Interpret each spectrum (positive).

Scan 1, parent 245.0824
very strong [above 60% of base peak]: [199.075 [C13H11O2+] 83.050 [C5H7O+]]
strong [25-60%]: [227.069 [C14H11O3+]]
medium [5-25%]: [245.080 [C14H13O4+ precursor] 185.059 [C12H9O2+] 181.064 [C13H9O+] 171.080 [C12H11O+] 113.060 [C6H9O2+]]
weak [below 5%]: [227.106 209.060 203.091 160.052 157.065 143.070 120.081 101.060 70.066 55.055]
Annotation: Likely formula C14H12O4 ([M+H]+, ion C14H13O4+). (p = 0.95). tR 31.0 min.
Ranked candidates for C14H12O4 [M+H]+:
28% piceatannol, Oc1cc(O)cc(C=Cc2ccc(O)c(O)c2)c1
3% 3,6,9-trihydroxy-3,4-dihydro-2H-anthracen-1-one, O=C1CC(O)Cc2cc3cc(O)ccc3c(O)c21
69% something else

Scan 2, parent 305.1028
very strong [above 60% of base peak]: [227.069 [C14H11O3+] 199.075 [C13H11O2+]]
strong [25-60%]: [245.080 [C14H13O4+]]
medium [5-25%]: [287.090 [C16H15O5+] 185.059 [C12H9O2+] 181.064 [C13H9O+]]
weak [below 5%]: [259.107 235.060 [C12H11O5+] 219.101 217.086 215.118 209.059 193.049 171.081 83.050]
Annotation: Likely formula C16H16O6 ([M+H]+, ion C16H17O6+). (p = 0.86). tR 31.0 min.

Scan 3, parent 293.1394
very strong [above 60% of base peak]: [227.127 [C12H19O4+]]
strong [25-60%]: [209.116 [C12H17O3+]]
medium [5-25%]: [293.137 [C16H21O5+ precursor] 275.127 [C16H19O4+] 251.127 [C14H19O4+] 233.117 [C14H17O3+] 191.106 [C12H15O2+] 181.049 [C9H9O4+] 163.112 [C11H15O+] 157.049 [C7H9O4+] 145.101 [C11H13+] 135.116 [C10H15+] 121.101 [C9H13+] 111.008 [C5H3O3+]]
weak [below 5%]: [219.064 215.106 173.095 133.065]
Annotation: Likely formula C16H20O5 ([M+H]+, ion C16H21O5+). (p = 0.88). tR 31.0 min.

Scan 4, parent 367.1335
very strong [above 60% of base peak]: [222.057 [C11H12NO2S+] 168.047 [C8H10NOS+]]
strong [25-60%]: [239.084 [C11H15N2O2S+] 194.063 [C10H12NOS+] 152.052 [C8H10NS+] 69.034 [C4H5O+]]
medium [5-25%]: [281.094 [C13H17N2O3S+] 238.088 [C12H16NO2S+] 236.074 [C12H14NO2S+] 221.073 [C11H13N2OS+] 211.090 [C10H15N2OS+] 206.117 [C12H16NO2+] 204.101 [C12H14NO2+] 170.063 [C8H12NOS+] 162.021 [C5H8NO3S+] 150.037 [C8H8NS+] 136.075 [C8H10NO+] 130.049 [C5H8NO3+]]
Annotation: Likely formula C17H22N2O5S ([M+H]+, ion C17H23N2O5S+). (p = 0.92). tR 31.0 min.

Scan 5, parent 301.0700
very strong [above 60% of base peak]: [217.049 [C12H9O4+]]
strong [25-60%]: [259.060 [C14H11O5+]]
medium [5-25%]: [301.070 [C16H13O6+ precursor]]
weak [below 5%]: [298.112 292.333 283.059 [C16H11O5+] 189.053 [C11H9O3+]]
Annotation: Composition C16H13O6+; not identified further. (p = 1.00). tR 31.0 min.

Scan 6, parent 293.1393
very strong [above 60% of base peak]: [227.127 [C12H19O4+]]
strong [25-60%]: [209.116 [C12H17O3+] 181.049 [C9H9O4+]]
medium [5-25%]: [293.137 [C16H21O5+ precursor] 275.127 [C16H19O4+] 251.127 [C14H19O4+] 233.116 [C14H17O3+] 191.106 [C12H15O2+] 163.111 [C11H15O+] 157.049 [C7H9O4+] 145.101 [C11H13+] 135.117 [C10H15+] 121.101 [C9H13+] 111.008 [C5H3O3+]]
weak [below 5%]: [219.064 173.096 149.096 133.064]
Annotation: Likely formula C16H20O5 ([M+H]+, ion C16H21O5+). (p = 0.88). tR 31.0 min.

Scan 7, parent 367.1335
very strong [above 60% of base peak]: [222.057 [C11H12NO2S+] 168.047 [C8H10NOS+]]
strong [25-60%]: [239.084 [C11H15N2O2S+] 194.063 [C10H12NOS+] 152.053 [C8H10NS+] 69.034 [C4H5O+]]
medium [5-25%]: [281.094 [C13H17N2O3S+] 238.089 [C12H16NO2S+] 236.074 [C12H14NO2S+] 221.074 [C11H13N2OS+] 206.117 [C12H16NO2+] 204.101 [C12H14NO2+] 170.063 [C8H12NOS+] 162.021 [C5H8NO3S+] 150.037 [C8H8NS+] 136.075 [C8H10NO+] 130.049 [C5H8NO3+] 112.039 [C5H6NO2+]]
Annotation: Likely formula C17H22N2O5S ([M+H]+, ion C17H23N2O5S+). Likely class: Carboxylic acids and derivatives. (p = 0.91). tR 31.0 min.

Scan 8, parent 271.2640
very strong [above 60% of base peak]: [271.262 [C17H35O2+ precursor]]
strong [25-60%]: [225.122 103.076 [C5H11O2+] 71.086 [C5H11+] 57.071 [C4H9+]]
medium [5-25%]: [181.132 131.106 [C7H15O2+] 117.091 [C6H13O2+] 111.080 [C7H11O+] 97.101 [C7H13+] 97.065 [C6H9O+] 95.086 [C7H11+] 85.102 [C6H13+] 83.086 [C6H11+] 81.070 [C6H9+] 73.065 [C4H9O+] 69.071 [C5H9+] 55.055 [C4H7+]]
Annotation: Likely formula C17H34O2 ([M+H]+, ion C17H35O2+). (p = 0.96). tR 31.0 min.
Ranked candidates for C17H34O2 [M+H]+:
37% Methyl hexadecanoate, CCCCCCCCCCCCCCCC(=O)OC
63% something else

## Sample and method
Sample origin: Streptomyces coelicolor
Acquired on: Diones UltiMate 3000
Preparation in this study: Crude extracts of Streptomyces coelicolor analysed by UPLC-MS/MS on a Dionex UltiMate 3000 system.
Title: Streptomyces data August 2019
Keywords: Streptomyces
